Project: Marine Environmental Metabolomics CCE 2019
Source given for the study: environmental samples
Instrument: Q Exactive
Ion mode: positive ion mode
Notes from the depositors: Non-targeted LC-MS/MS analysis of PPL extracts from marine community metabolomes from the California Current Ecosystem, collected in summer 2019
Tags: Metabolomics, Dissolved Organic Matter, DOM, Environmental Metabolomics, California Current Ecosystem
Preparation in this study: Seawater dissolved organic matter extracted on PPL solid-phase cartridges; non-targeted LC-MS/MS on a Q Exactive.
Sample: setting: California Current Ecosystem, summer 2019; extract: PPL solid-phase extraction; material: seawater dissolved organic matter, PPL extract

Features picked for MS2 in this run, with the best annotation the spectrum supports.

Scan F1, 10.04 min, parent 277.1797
(89.060, 47); (107.086, 45) [C8H11+]; (119.086, 57) [C9H11+]; (133.101, 46) [C10H13+]; (157.101, 51); (161.096, 50) [C11H13O+]; (165.055, 53) [C9H9O3+]; (171.117, 45) [C13H15+]; (199.148, 45) [C15H19+ (loss of C2H6O3)]; (217.123, 58) [C14H17O2+ (loss of C3H8O)]; (217.159, 60) [C15H21O+ (loss of C2H4O2)]; (245.154, 88) [C16H21O2+ (loss of CH4O)]; (259.170, 52) [C17H23O2+ (loss of H2O)]; (277.181, 100) [C17H25O3+ (precursor)]
Call: The ion is C17H25O3+. (p = 1.00)

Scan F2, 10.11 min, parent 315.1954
(95.086, 15) [C7H11+]; (107.086, 17) [C8H11+]; (145.101, 17); (171.117, 17) [C13H15+]; (187.112, 23) [C13H15O+]; (199.112, 16) [C14H15O+]; (241.123, 17) [C16H17O2+ (loss of C4H10O)]; (255.138, 21) [C17H19O2+ (loss of C3H8O)]; (255.175, 15) [C18H23O+ (loss of C2H4O2)]; (269.191, 16) [C19H25O+ (loss of CH2O2)]; (283.134, 16); (283.170, 18) [C19H23O2+ (loss of CH4O)]; (297.186, 30) [C20H25O2+ (loss of H2O)]; (315.196, 100) [C20H27O3+ (precursor)]
Call: The ion is C20H27O3+. (p = 1.00)

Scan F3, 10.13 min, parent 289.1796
(95.086, 16) [C7H11+]; (107.086, 15) [C8H11+]; (119.086, 17) [C9H11+]; (133.101, 15) [C10H13+]; (145.101, 19); (147.116, 15) [C11H15+]; (173.096, 16); (187.112, 15) [C13H15O+]; (215.106, 18); (229.123, 27) [C15H17O2+ (loss of C3H8O)]; (229.158, 32); (257.153, 19); (271.169, 34) [C18H23O2+ (loss of H2O)]; (289.180, 100) [C18H25O3+ (precursor)]
Call: The ion is C18H25O3+. (p = 0.99)

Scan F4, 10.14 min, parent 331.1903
(81.071, 27) [C6H9+]; (93.070, 25) [C7H9+]; (95.086, 37) [C7H11+]; (121.101, 26) [C9H13+]; (159.117, 26) [C12H15+]; (211.112, 25) [C15H15O+]; (253.158, 35); (257.153, 25); (271.135, 25); (271.169, 41) [C18H23O2+ (loss of C2H4O2)]; (285.185, 42) [C19H25O2+ (loss of CH2O2)]; (299.164, 37) [C19H23O3+ (loss of CH4O)]; (313.180, 27) [C20H25O3+ (loss of H2O)]; (331.190, 100) [C20H27O4+ (precursor)]
Call: The ion is C20H27O4+. (p = 1.00)

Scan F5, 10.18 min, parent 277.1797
(133.101, 9) [C10H13+]; (137.060, 17) [C8H9O2+]; (157.101, 11); (161.096, 13) [C11H13O+]; (165.055, 31) [C9H9O3+]; (175.112, 12) [C12H15O+]; (193.123, 14) [C12H17O2+ (loss of C5H8O)]; (203.108, 9) [C13H15O2+ (loss of C4H10O)]; (203.144, 8) [C14H19O+ (loss of C3H6O2)]; (217.159, 10) [C15H21O+ (loss of C2H4O2)]; (221.117, 100) [C13H17O3+ (loss of C4H8)]; (245.154, 16) [C16H21O2+ (loss of CH4O)]; (259.171, 8) [C17H23O2+ (loss of H2O)]; (277.182, 86) [C17H25O3+ (precursor)]
Call: The ion is C17H25O3+. (p = 1.00)
